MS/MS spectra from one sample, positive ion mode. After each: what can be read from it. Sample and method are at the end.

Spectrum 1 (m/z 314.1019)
282.0765   100 <C16H12NO4+ (CH4O lost)>, 284.0916   82 <C16H14NO4+ (CH2O lost)>, 283.0787   19, 268.0633   9, 184.0755   7, 297.0879   6, 302.1006   6, 285.0970   6, 186.0739   6, 228.1021   6 <C14H14NO2+ (C3H2O3 lost)>
198.0952   5, 268.0975   5 <C16H14NO3+ (CH2O2 lost)>, 300.0851   5 <C16H14NO5+ (CH2 lost)>, 197.0774   5, 146.0784   4, 200.1591   4, 207.0372   4, 226.0880   3, 135.0826   3, 172.0737   3
182.0741   3, 221.1370   3
Result: Composition C17H16NO5+; not identified further. (p = 0.96). Retention 4.0 min.

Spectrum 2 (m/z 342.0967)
282.0766   100 <C16H12NO4+ (C2H4O2 lost)>, 324.0860   79 <C18H14NO5+ (H2O lost)>, 224.0698   43 <C14H10NO2+ (C4H6O4 lost)>, 296.0910   38 <C17H14NO4+ (CH2O2 lost)>, 268.0594   37 <C15H10NO4+ (C3H6O2 lost)>, 210.0575   34, 296.0529   33, 325.0913   26, 283.0777   24, 298.0705   23 <C16H12NO5+ (C2H4O lost)>
298.1012   15, 254.0441   12 <C14H8NO4+ (C4H8O2 lost)>, 136.0595   10, 184.0745   9, 238.0850   9 <C15H12NO2+ (C3H4O4 lost)>, 258.9587   8, 110.0637   8, 282.2458   8, 196.0767   8 <C13H10NO+ (C5H6O5 lost)>, 342.0970   7 <C18H16NO6+ precursor>
297.0879   7, 300.0718   7
Result: Ion C18H16NO6+, likely [M+H]+ of C18H15NO6; structure open. (p = 0.92). Retention 4.2 min.

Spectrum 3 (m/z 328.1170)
284.0905   100 <C16H14NO4+ (C2H4O lost)>, 282.0745   94 <C16H12NO4+ (C2H6O lost)>, 254.0810   38 <C15H12NO3+ (C3H6O2 lost)>, 328.1179   33 <C18H18NO5+ precursor>, 300.0863   24 <C16H14NO5+ (C2H4 lost)>, 285.0949   22, 283.0779   19, 256.0615   19 <C14H10NO4+ (C4H8O lost)>, 212.0707   16 <C13H10NO2+ (C5H8O3 lost)>, 255.0839   10
299.0728   10, 156.0804   9 <C11H10N+ (C7H8O5 lost)>, 238.0490   8 <C14H8NO3+ (C4H10O2 lost)>, 210.0895   7, 226.0880   7, 298.0703   7 <C16H12NO5+ (C2H6 lost)>, 301.0907   6, 326.1003   6, 240.0637   5, 228.0991   5
198.0892   5, 184.0747   4
Result: Composition C18H18NO5+; not identified further. (p = 0.94). Retention 3.7 min.

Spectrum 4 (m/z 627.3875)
300.1703   100 <C17H22N3O2+>, 272.1754   67 <C16H22N3O+>, 399.2389   44 <C22H31N4O3+>, 229.1535   26, 400.2435   19, 512.3210   16 <C28H42N5O4+ (C5H9NO2 lost)>, 213.1578   16, 301.1737   14, 116.0707   11 <C5H10NO2+>, 159.0920   10 <C10H11N2+>
185.1621   10, 200.1459   9, 273.1807   8, 513.3259   7, 255.1490   7 <C16H19N2O+>, 187.0893   7, 367.0972   7, 284.0928   6, 368.1070   6, 184.0717   6
201.1499   5, 144.0676   5
Result: Ion C33H51N6O6+, likely [M+H]+ of C33H50N6O6; structure open. (p = 0.91). Retention 3.8 min.

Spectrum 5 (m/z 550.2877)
120.0810   100 <C8H10N+>, 279.1704   58 <C15H23N2O3+>, 272.1234   43 <C11H18N3O5+>, 72.0819   34, 173.0562   26 <C6H9N2O4+>, 244.1276   17, 86.0971   14 <C5H12N+>, 127.0505   9 <C5H7N2O2+>, 273.1267   9, 219.1480   9
136.0781   9, 145.0630   9, 280.1730   9, 121.0841   8, 245.1331   7, 226.1174   7 <C10H16N3O3+>, 187.1052   6, 132.1026   6 <C6H14NO2+>, 230.1027   6, 247.1454   6 <C14H19N2O2+>
159.0916   6 <C10H11N2+>, 116.0725   6
Result: Ion C26H40N5O8+, likely [M+H]+ of C26H39N5O8; structure open. (p = 0.94). Retention 3.1 min.

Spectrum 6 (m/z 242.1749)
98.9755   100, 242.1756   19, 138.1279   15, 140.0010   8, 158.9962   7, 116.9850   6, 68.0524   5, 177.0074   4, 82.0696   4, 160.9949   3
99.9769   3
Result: No annotation. Retention 4.0 min.

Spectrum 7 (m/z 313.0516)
186.0329   100 <C6H8N3O2S+ (C6H6ClN lost)>, 142.0059   68 <C6H5ClNO+ (C6H9N3OS lost)>, 124.0871   62 <C6H10N3+ (C6H4ClNO2S lost)>, 126.0104   43 <C6H5ClN+ (C6H9N3O2S lost)>, 189.9720   37 <C6H5ClNO2S+ (C6H9N3 lost)>, 313.0508   36 <C12H14ClN4O2S+ precursor>, 122.0709   24 <C6H8N3+ (C6H6ClNO2S lost)>, 211.0990   23, 204.0423   22, 123.0801   17 <C8H11O+ (C4H3ClN4OS lost)>
144.0012   16, 211.0673   15, 184.0732   14, 127.0204   13 <C6H7OS+ (C6H7ClN4O lost)>, 268.0958   13, 212.0699   11, 254.2107   11, 86.0949   11, 252.0894   10, 125.0874   10
90.0386   9, 150.0860   9
Result: Ion C12H14ClN4O2S+, likely [M+H]+ of C12H13ClN4O2S; structure open. Likely class: Benzene and substituted derivatives. (p = 0.99). Retention 3.5 min.
Ranked candidates for C12H13ClN4O2S [M+H]+: 0.12 Cc1cc(NS(=O)(=O)c2ccc(N)c(Cl)c2)nc(C)n1 (in silico); 0.88 something else

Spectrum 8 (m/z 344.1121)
298.0700   100 <C16H12NO5+ (C2H6O lost)>, 300.0856   42 <C16H14NO5+ (C2H4O lost)>, 282.0764   21 <C16H12NO4+ (C2H6O2 lost)>, 299.0741   18, 256.0593   7 <C14H10NO4+ (C4H8O2 lost)>, 280.0600   4, 316.0824   4
Result: Composition C18H18NO6+; not identified further. (p = 0.92). Retention 3.6 min.

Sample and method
Acquired on: impact
Sample metadata: time: 72 h; medium: Soothill artificial sputum medium; run type: medium control; setting: static 24-well plate, 37 C
Study: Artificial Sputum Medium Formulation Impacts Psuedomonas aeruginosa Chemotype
